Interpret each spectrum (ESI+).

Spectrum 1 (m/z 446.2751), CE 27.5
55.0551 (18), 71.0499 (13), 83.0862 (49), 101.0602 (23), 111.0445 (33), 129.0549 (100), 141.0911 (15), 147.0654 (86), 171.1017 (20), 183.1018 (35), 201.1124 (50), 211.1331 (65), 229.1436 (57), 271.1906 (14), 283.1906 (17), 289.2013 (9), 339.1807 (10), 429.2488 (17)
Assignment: C22H40NO8+; most likely C22H36O8 as [M+NH4]+. No structure assigned. Retention time: 22.8 min.
Peaks:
- 55.0551: C4H7+
- 71.0499: C4H7O+
- 83.0862: C6H11+
- 101.0602: C5H9O2+
- 111.0445: C6H7O2+
- 129.0549: C6H9O3+
- 141.0911: C8H13O2+
- 147.0654: C6H11O4+
- 171.1017: C9H15O3+
- 183.1018: C10H15O3+
- 201.1124: C10H17O4+
- 211.1331: C12H19O3+
- 229.1436: C12H21O4+
- 289.2013: C15H29O5+
- 429.2488: C22H37O8+ (loss of NH3)
Possible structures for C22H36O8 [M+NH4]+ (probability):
- O=C1CCCCC(=O)OCCCCOC(=O)CCCCC(=O)OCCCCCCO1 (in silico), p=0.09
- CC1(C)COC(=O)CCCCC(=O)OCC(C)(C)COC(=O)CCCCC(=O)OC1, p=0.04
- O=C1CCCCCCC(=O)OCCCCOC(=O)CCCCC(=O)OCCCCO1 (in silico), p=0.03
- not listed, p=0.84

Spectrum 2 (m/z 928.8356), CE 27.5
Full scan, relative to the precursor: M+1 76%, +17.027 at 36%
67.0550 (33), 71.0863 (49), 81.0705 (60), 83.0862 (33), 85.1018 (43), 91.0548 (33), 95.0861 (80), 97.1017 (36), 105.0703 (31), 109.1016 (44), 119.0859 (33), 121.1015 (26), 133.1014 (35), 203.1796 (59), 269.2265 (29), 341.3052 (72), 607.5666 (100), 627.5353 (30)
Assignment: [M+NH4]+ of TG 56:4, C59H106O6 (rule-based lipid annotation). Retention time: 22.7 min.
Peaks:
- 67.0550: C5H7+
- 71.0863: C5H11+
- 81.0705: C6H9+
- 83.0862: C6H11+
- 85.1018: C6H13+
- 91.0548: C7H7+
- 95.0861: C7H11+
- 97.1017: C7H13+
- 105.0703: C8H9+
- 109.1016: C8H13+
- 119.0859: C9H11+
- 133.1014: C10H13+
- 203.1796: C15H23+
- 607.5666: C39H75O4+
- 627.5353: C41H71O4+

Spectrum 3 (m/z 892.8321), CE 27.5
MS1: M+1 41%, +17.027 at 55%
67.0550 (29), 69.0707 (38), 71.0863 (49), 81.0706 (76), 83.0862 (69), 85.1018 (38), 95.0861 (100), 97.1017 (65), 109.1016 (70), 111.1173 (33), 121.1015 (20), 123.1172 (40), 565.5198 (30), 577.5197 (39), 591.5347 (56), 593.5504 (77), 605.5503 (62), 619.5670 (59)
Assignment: Level 3: TG 53:1 | C56H106O6 | [M+NH4]+. Retention time: 22.8 min.
Peaks:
- 67.0550: C5H7+
- 69.0707: C5H9+
- 71.0863: C5H11+
- 81.0706: C6H9+
- 83.0862: C6H11+
- 85.1018: C6H13+
- 95.0861: C7H11+
- 97.1017: C7H13+
- 109.1016: C8H13+
- 111.1173: C8H15+
- 565.5198: C36H69O4+
- 577.5197: C37H69O4+
- 619.5670: C40H75O4+

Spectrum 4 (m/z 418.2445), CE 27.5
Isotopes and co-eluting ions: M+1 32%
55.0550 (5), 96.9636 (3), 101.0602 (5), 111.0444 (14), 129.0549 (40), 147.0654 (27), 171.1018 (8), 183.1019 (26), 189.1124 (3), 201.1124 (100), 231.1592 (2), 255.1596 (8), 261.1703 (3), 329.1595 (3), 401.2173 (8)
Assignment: Level 3: C20H32O8 | [M+NH4]+ | (AA-BD)2 cylic or isomer | C1CCCOC(=O)CCCCC(=O)OCCCCOC(=O)CCCCC(=O)O1. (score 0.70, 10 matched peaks). Retention time: 22.7 min.
Peaks:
- 55.0550: C4H7+
- 101.0602: C5H9O2+
- 111.0444: C6H7O2+
- 129.0549: C6H9O3+
- 147.0654: C6H11O4+
- 183.1019: C10H15O3+
- 201.1124: C10H17O4+
- 255.1596: C14H23O4+
- 401.2173: C20H33O8+ (loss of NH3)

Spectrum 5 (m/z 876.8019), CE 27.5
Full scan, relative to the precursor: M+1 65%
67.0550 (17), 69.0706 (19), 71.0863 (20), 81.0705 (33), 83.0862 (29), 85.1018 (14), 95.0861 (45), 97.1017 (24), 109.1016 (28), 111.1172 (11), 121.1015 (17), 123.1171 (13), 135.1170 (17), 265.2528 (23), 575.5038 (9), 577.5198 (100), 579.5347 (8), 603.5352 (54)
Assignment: [M+NH4]+ of TG 52:2, C55H102O6 (rule-based lipid annotation). Retention time: 22.6 min.
Peaks:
- 67.0550: C5H7+
- 69.0706: C5H9+
- 71.0863: C5H11+
- 81.0705: C6H9+
- 83.0862: C6H11+
- 85.1018: C6H13+
- 95.0861: C7H11+
- 97.1017: C7H13+
- 109.1016: C8H13+
- 111.1172: C8H15+
- 265.2528: C18H33O+
- 577.5198: C37H69O4+
- 603.5352: C39H71O4+

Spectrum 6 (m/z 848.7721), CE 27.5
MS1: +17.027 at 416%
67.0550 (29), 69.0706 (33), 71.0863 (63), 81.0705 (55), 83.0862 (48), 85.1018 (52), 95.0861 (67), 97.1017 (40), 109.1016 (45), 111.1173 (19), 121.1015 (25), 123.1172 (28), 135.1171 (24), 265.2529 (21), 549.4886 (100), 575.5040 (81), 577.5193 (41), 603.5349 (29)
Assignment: Level 3: TG 50:2 | C53H98O6 | [M+NH4]+. Retention time: 22.7 min.
Peaks:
- 67.0550: C5H7+
- 69.0706: C5H9+
- 71.0863: C5H11+
- 81.0705: C6H9+
- 83.0862: C6H11+
- 85.1018: C6H13+
- 95.0861: C7H11+
- 97.1017: C7H13+
- 109.1016: C8H13+
- 111.1173: C8H15+
- 265.2529: C18H33O+
- 549.4886: C35H65O4+
- 575.5040: C37H67O4+

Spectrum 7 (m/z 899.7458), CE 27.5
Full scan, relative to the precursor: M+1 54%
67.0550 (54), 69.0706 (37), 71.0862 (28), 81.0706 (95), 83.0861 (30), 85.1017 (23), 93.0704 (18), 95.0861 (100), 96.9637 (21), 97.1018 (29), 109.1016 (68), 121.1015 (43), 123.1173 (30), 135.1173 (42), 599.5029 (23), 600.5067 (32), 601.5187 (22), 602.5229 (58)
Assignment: Best ion formula, uncertain: C55H104KO6+. Retention time: 22.8 min.
Peaks:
- 67.0550: C5H7+
- 69.0706: C5H9+
- 71.0862: C5H11+
- 81.0706: C6H9+
- 83.0861: C6H11+
- 85.1017: C6H13+
- 93.0704: C7H9+
- 95.0861: C7H11+
- 97.1018: C7H13+
- 109.1016: C8H13+

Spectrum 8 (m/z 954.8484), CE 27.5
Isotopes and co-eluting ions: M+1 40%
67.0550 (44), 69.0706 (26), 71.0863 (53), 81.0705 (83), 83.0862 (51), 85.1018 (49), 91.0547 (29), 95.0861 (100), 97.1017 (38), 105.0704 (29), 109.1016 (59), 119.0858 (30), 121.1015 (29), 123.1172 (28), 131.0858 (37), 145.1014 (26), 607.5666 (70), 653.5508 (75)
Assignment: [M+NH4]+ of TG 58:5, C61H108O6 (rule-based lipid annotation). Retention time: 22.7 min.
Peaks:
- 67.0550: C5H7+
- 69.0706: C5H9+
- 71.0863: C5H11+
- 81.0705: C6H9+
- 83.0862: C6H11+
- 85.1018: C6H13+
- 91.0547: C7H7+
- 95.0861: C7H11+
- 97.1017: C7H13+
- 105.0704: C8H9+
- 109.1016: C8H13+
- 119.0858: C9H11+
- 131.0858: C10H11+
- 145.1014: C11H13+
- 607.5666: C39H75O4+

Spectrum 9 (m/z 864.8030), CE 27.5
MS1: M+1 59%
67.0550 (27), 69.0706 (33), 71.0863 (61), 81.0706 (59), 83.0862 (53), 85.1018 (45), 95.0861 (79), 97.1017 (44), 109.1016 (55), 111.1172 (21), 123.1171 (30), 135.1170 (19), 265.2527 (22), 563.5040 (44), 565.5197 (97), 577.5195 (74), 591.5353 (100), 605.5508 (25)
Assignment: Lipid: TG 51:1 (C54H102O6, [M+NH4]+). Retention time: 22.6 min.
Peaks:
- 67.0550: C5H7+
- 69.0706: C5H9+
- 71.0863: C5H11+
- 81.0706: C6H9+
- 83.0862: C6H11+
- 85.1018: C6H13+
- 95.0861: C7H11+
- 97.1017: C7H13+
- 109.1016: C8H13+
- 111.1172: C8H15+
- 563.5040: C36H67O4+
- 565.5197: C36H69O4+
- 591.5353: C38H71O4+

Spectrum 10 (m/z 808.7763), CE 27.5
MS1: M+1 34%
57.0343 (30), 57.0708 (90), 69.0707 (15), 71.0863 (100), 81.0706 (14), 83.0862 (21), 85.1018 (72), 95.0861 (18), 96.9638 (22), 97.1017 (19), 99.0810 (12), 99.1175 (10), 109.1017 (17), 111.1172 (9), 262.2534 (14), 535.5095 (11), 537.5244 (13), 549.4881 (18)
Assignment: C51H102NO5+; most likely C51H98O5 as [M+NH4]+. No structure assigned. Likely class: Glycerolipids. Retention time: 22.6 min.
Peaks:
- 57.0343: C3H5O+
- 57.0708: C4H9+
- 69.0707: C5H9+
- 71.0863: C5H11+
- 81.0706: C6H9+
- 83.0862: C6H11+
- 85.1018: C6H13+
- 95.0861: C7H11+
- 97.1017: C7H13+
- 99.0810: C6H11O+
- 99.1175: C7H15+
- 109.1017: C8H13+
- 111.1172: C8H15+
- 262.2534: C18H32N+
- 535.5095: C35H67O3+

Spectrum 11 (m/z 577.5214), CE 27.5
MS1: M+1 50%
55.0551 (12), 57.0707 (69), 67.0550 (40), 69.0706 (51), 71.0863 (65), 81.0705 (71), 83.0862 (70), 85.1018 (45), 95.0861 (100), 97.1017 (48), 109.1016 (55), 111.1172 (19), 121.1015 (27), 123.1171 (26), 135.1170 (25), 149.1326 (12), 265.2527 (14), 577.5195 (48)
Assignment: Ion formula C37H69O4+; adduct and structure open. Likely class: Glycerolipids. Retention time: 22.7 min.
Peaks:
- 55.0551: C4H7+
- 57.0707: C4H9+
- 67.0550: C5H7+
- 69.0706: C5H9+
- 71.0863: C5H11+
- 81.0705: C6H9+
- 83.0862: C6H11+
- 85.1018: C6H13+
- 95.0861: C7H11+
- 97.1017: C7H13+
- 109.1016: C8H13+
- 111.1172: C8H15+
- 577.5195: precursor

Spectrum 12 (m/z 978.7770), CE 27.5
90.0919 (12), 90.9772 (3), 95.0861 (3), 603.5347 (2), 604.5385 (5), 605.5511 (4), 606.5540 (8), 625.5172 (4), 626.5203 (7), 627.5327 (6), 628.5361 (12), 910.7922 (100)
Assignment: Unknown. Retention time: 22.7 min.

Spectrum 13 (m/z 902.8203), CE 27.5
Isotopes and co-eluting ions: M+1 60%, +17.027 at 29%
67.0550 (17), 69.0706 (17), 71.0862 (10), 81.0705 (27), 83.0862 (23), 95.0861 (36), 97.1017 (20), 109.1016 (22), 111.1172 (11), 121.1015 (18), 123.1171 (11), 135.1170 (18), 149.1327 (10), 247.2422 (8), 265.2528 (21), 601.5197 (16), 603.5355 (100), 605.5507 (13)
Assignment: triacylglycerol; TG 54:3; C57H104O6; [M+NH4]+. Retention time: 22.6 min.
Peaks:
- 67.0550: C5H7+
- 69.0706: C5H9+
- 71.0862: C5H11+
- 81.0705: C6H9+
- 83.0862: C6H11+
- 95.0861: C7H11+
- 97.1017: C7H13+
- 109.1016: C8H13+
- 111.1172: C8H15+
- 247.2422: C18H31+
- 265.2528: C18H33O+
- 601.5197: C39H69O4+
- 603.5355: C39H71O4+

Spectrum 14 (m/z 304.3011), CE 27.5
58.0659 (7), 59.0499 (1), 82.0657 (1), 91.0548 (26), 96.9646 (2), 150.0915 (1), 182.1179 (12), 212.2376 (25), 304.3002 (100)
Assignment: Benzododecinium, CCCCCCCCCCCC[N+](C)(C)Cc1ccccc1 or a close isomer (C21H38N, [M]+). Likely class: Benzene and substituted derivatives. Retention time: 22.7 min.
Peaks:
- 58.0659: C3H8N+
- 82.0657: C5H8N+
- 91.0548: C7H7+
- 212.2376: C14H30N+ (loss of C7H8)
- 304.3002: precursor
Possible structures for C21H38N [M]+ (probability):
- Benzododecinium, CCCCCCCCCCCC[N+](C)(C)Cc1ccccc1, p=0.99
- not listed, p=0.01

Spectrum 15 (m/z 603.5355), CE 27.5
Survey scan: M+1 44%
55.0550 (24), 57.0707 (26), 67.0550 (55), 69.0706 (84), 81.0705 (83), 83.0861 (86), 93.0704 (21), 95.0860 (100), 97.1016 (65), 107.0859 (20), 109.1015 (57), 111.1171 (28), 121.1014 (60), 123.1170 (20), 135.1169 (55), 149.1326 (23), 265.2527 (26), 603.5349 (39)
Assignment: Ion formula C39H71O4+; adduct and structure open. Likely class: Glycerolipids. Retention time: 22.7 min.
Peaks:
- 55.0550: C4H7+
- 57.0707: C4H9+
- 67.0550: C5H7+
- 69.0706: C5H9+
- 81.0705: C6H9+
- 83.0861: C6H11+
- 93.0704: C7H9+
- 95.0860: C7H11+
- 97.1016: C7H13+
- 107.0859: C8H11+
- 109.1015: C8H13+
- 111.1171: C8H15+
- 603.5349: precursor

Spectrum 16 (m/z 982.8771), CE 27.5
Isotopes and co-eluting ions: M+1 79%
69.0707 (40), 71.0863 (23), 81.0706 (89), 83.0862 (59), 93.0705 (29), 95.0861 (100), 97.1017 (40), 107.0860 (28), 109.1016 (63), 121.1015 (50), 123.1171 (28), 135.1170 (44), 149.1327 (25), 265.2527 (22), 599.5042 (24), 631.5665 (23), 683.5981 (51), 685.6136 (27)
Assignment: triacylglycerol; TG 60:5; C63H112O6; [M+NH4]+. Only the total of carbons and double bonds is known. Retention time: 22.7 min.
Peaks:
- 69.0707: C5H9+
- 71.0863: C5H11+
- 81.0706: C6H9+
- 83.0862: C6H11+
- 93.0705: C7H9+
- 95.0861: C7H11+
- 97.1017: C7H13+
- 107.0860: C8H11+
- 109.1016: C8H13+
- 599.5042: C39H67O4+
- 631.5665: C41H75O4+
- 683.5981: C45H79O4+
- 685.6136: C45H81O4+

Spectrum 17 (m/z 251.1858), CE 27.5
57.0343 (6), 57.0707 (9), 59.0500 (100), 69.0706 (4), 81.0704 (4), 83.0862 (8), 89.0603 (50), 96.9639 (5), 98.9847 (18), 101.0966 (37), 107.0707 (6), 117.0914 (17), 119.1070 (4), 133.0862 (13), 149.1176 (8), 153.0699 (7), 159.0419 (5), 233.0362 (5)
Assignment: C12H27O5+; most likely C12H26O5 as [M+H]+. No structure assigned. Retention time: 22.7 min.
Peaks:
- 57.0343: C3H5O+
- 57.0707: C4H9+
- 59.0500: C3H7O+
- 69.0706: C5H9+
- 81.0704: C6H9+
- 83.0862: C6H11+
- 89.0603: C4H9O2+
- 101.0966: C6H13O+
- 107.0707: C4H11O3+
- 117.0914: C6H13O2+
- 119.1070: C6H15O2+
- 133.0862: C6H13O3+

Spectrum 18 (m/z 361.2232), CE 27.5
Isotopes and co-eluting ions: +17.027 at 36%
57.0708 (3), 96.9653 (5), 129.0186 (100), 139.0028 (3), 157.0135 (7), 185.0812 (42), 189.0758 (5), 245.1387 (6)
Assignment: [M+H]+, C18H32O7, CCCCOC(=O)CC(O)(CC(=O)OCCCC)C(=O)OCCCC, Tributyl citrate [level 2]. (Organic acids and derivatives > Carboxylic acids and derivatives). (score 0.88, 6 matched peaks). Retention time: 22.8 min.
Peaks:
- 57.0708: C4H9+ (piece *CCCC)
- 129.0186: C5H5O4+
- 157.0135: C6H5O5+
- 185.0812: C9H13O4+

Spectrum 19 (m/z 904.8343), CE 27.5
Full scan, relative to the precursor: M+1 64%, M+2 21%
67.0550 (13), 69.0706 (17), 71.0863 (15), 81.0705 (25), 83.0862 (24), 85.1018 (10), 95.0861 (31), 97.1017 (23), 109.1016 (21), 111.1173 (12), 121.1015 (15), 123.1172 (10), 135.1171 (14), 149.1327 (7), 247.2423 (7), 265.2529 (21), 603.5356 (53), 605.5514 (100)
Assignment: triacylglycerol; TG 54:2; C57H106O6; [M+NH4]+. Retention time: 22.8 min.
Peaks:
- 67.0550: C5H7+
- 69.0706: C5H9+
- 71.0863: C5H11+
- 81.0705: C6H9+
- 83.0862: C6H11+
- 85.1018: C6H13+
- 95.0861: C7H11+
- 97.1017: C7H13+
- 109.1016: C8H13+
- 111.1173: C8H15+
- 247.2423: C18H31+
- 265.2529: C18H33O+
- 603.5356: C39H71O4+
- 605.5514: C39H73O4+

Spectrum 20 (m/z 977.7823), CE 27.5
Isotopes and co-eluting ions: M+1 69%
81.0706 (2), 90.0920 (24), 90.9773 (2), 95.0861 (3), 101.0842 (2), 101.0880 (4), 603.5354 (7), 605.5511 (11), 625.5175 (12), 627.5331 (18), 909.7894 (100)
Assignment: No confident match or formula. Retention time: 22.7 min.

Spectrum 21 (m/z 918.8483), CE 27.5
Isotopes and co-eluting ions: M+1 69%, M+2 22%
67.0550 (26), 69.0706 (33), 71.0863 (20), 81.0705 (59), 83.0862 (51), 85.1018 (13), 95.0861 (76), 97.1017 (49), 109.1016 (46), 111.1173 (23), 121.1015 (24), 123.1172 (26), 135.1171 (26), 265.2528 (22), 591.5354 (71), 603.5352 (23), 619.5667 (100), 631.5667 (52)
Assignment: Level 3: TG 55:2 | C58H108O6 | [M+NH4]+. Retention time: 22.6 min.
Peaks:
- 67.0550: C5H7+
- 69.0706: C5H9+
- 71.0863: C5H11+
- 81.0705: C6H9+
- 83.0862: C6H11+
- 85.1018: C6H13+
- 95.0861: C7H11+
- 97.1017: C7H13+
- 109.1016: C8H13+
- 111.1173: C8H15+
- 265.2528: C18H33O+
- 591.5354: C38H71O4+
- 619.5667: C40H75O4+
- 631.5667: C41H75O4+

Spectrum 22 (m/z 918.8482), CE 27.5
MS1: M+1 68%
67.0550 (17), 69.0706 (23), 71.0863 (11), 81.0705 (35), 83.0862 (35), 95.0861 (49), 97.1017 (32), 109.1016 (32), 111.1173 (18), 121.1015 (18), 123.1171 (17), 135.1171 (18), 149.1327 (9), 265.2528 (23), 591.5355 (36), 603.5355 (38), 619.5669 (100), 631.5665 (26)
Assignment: triacylglycerol; TG 55:2; C58H108O6; [M+NH4]+. Sum composition; the individual chains are not resolved. Retention time: 22.8 min.
Peaks:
- 67.0550: C5H7+
- 69.0706: C5H9+
- 71.0863: C5H11+
- 81.0705: C6H9+
- 83.0862: C6H11+
- 95.0861: C7H11+
- 97.1017: C7H13+
- 109.1016: C8H13+
- 111.1173: C8H15+
- 265.2528: C18H33O+
- 591.5355: C38H71O4+
- 603.5355: C39H71O4+
- 619.5669: C40H75O4+
- 631.5665: C41H75O4+

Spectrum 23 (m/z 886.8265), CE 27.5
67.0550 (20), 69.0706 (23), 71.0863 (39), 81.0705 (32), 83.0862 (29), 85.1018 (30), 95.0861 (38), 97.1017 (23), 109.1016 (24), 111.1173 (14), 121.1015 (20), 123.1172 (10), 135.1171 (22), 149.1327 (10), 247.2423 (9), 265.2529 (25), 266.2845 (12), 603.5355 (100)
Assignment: Ion formula C57H108NO5+; adduct and structure open. This ion alone may not settle the call. Retention time: 22.6 min.
Peaks:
- 67.0550: C5H7+
- 69.0706: C5H9+
- 71.0863: C5H11+
- 81.0705: C6H9+
- 83.0862: C6H11+
- 85.1018: C6H13+
- 95.0861: C7H11+
- 97.1017: C7H13+
- 109.1016: C8H13+
- 111.1173: C8H15+
- 247.2423: C18H31+
- 265.2529: C18H33O+
- 266.2845: C18H36N+
- 603.5355: C39H71O4+

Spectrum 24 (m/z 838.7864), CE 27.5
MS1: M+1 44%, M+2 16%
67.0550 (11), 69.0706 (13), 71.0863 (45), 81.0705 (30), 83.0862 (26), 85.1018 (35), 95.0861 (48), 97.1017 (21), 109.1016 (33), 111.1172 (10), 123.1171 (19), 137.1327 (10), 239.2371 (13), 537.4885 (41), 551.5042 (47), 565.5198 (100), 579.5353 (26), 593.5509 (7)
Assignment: Level 3: TG 49:0 | C52H100O6 | [M+NH4]+. Retention time: 22.7 min.
Peaks:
- 67.0550: C5H7+
- 69.0706: C5H9+
- 71.0863: C5H11+
- 81.0705: C6H9+
- 83.0862: C6H11+
- 85.1018: C6H13+
- 95.0861: C7H11+
- 97.1017: C7H13+
- 109.1016: C8H13+
- 111.1172: C8H15+
- 137.1327: C10H17+
- 239.2371: C16H31O+
- 537.4885: C34H65O4+
- 551.5042: C35H67O4+
- 565.5198: C36H69O4+
- 579.5353: C37H71O4+
- 593.5509: C38H73O4+

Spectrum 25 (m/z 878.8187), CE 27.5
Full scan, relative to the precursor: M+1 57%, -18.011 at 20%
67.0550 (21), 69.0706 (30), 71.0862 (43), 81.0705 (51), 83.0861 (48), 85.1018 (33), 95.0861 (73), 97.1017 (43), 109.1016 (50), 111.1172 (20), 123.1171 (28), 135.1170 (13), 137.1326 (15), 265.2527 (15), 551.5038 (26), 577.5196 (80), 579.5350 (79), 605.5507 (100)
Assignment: triacylglycerol; TG 52:1; C55H104O6; [M+NH4]+. Retention time: 22.6 min.
Peaks:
- 67.0550: C5H7+
- 69.0706: C5H9+
- 71.0862: C5H11+
- 81.0705: C6H9+
- 83.0861: C6H11+
- 85.1018: C6H13+
- 95.0861: C7H11+
- 97.1017: C7H13+
- 109.1016: C8H13+
- 111.1172: C8H15+
- 137.1326: C10H17+
- 551.5038: C35H67O4+
- 577.5196: C37H69O4+

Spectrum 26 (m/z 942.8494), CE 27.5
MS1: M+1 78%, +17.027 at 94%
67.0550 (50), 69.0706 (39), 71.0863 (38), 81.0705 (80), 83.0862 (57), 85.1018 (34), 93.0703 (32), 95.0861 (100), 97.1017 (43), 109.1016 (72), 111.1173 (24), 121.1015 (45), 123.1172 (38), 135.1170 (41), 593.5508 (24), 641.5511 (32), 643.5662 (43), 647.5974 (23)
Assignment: Level 3: TG 57:4 | C60H108O6 | [M+NH4]+. Retention time: 22.6 min.
Peaks:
- 67.0550: C5H7+
- 69.0706: C5H9+
- 71.0863: C5H11+
- 81.0705: C6H9+
- 83.0862: C6H11+
- 85.1018: C6H13+
- 93.0703: C7H9+
- 95.0861: C7H11+
- 97.1017: C7H13+
- 109.1016: C8H13+
- 111.1173: C8H15+
- 641.5511: C42H73O4+

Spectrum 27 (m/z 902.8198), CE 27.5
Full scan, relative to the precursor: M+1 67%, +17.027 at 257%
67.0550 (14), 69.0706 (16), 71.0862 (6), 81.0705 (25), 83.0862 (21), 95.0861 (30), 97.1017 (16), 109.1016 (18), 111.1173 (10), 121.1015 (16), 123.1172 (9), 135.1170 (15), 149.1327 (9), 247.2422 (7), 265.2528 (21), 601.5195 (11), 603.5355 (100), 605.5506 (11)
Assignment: Lipid: TG 54:3 (C57H104O6, [M+NH4]+). Retention time: 22.8 min.
Peaks:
- 67.0550: C5H7+
- 69.0706: C5H9+
- 71.0862: C5H11+
- 81.0705: C6H9+
- 83.0862: C6H11+
- 95.0861: C7H11+
- 97.1017: C7H13+
- 109.1016: C8H13+
- 111.1173: C8H15+
- 247.2422: C18H31+
- 265.2528: C18H33O+
- 601.5195: C39H69O4+
- 603.5355: C39H71O4+

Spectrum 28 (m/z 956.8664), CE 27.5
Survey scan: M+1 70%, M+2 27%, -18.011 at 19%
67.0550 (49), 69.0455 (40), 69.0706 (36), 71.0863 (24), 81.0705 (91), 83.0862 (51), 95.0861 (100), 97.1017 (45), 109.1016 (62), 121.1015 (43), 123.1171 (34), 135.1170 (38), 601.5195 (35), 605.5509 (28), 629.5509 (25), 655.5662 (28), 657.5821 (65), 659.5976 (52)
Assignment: [M+NH4]+ of TG 58:4, C61H110O6 (rule-based lipid annotation). Retention time: 22.7 min.
Peaks:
- 67.0550: C5H7+
- 69.0706: C5H9+
- 71.0863: C5H11+
- 81.0705: C6H9+
- 83.0862: C6H11+
- 95.0861: C7H11+
- 97.1017: C7H13+
- 109.1016: C8H13+
- 601.5195: C39H69O4+
- 605.5509: C39H73O4+
- 629.5509: C41H73O4+

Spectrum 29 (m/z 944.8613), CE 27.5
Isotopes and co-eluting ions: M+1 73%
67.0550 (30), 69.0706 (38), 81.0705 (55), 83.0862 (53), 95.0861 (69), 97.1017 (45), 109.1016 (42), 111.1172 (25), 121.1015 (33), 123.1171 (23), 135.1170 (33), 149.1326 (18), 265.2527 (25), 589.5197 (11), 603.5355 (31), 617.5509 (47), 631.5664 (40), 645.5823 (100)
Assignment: triacylglycerol; TG 57:3; C60H110O6; [M+NH4]+. Retention time: 22.8 min.
Peaks:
- 67.0550: C5H7+
- 69.0706: C5H9+
- 81.0705: C6H9+
- 83.0862: C6H11+
- 95.0861: C7H11+
- 97.1017: C7H13+
- 109.1016: C8H13+
- 111.1172: C8H15+
- 589.5197: C38H69O4+
- 603.5355: C39H71O4+
- 617.5509: C40H73O4+
- 645.5823: C42H77O4+

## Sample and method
Source: Homo sapiens
MS platform: Thermo Q Exactive Orbitrap
Preparation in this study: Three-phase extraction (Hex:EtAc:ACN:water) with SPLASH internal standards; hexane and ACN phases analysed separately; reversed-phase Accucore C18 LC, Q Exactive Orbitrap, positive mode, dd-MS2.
Clinical group: healthy
Material: adipose tissue
Extract: hexane phase (neutral lipids)
This injection: chromatography: Reversed phase; Thermo Accucore C18 (150 x 2.1mm,2.6um); extraction phase: HEX
Study: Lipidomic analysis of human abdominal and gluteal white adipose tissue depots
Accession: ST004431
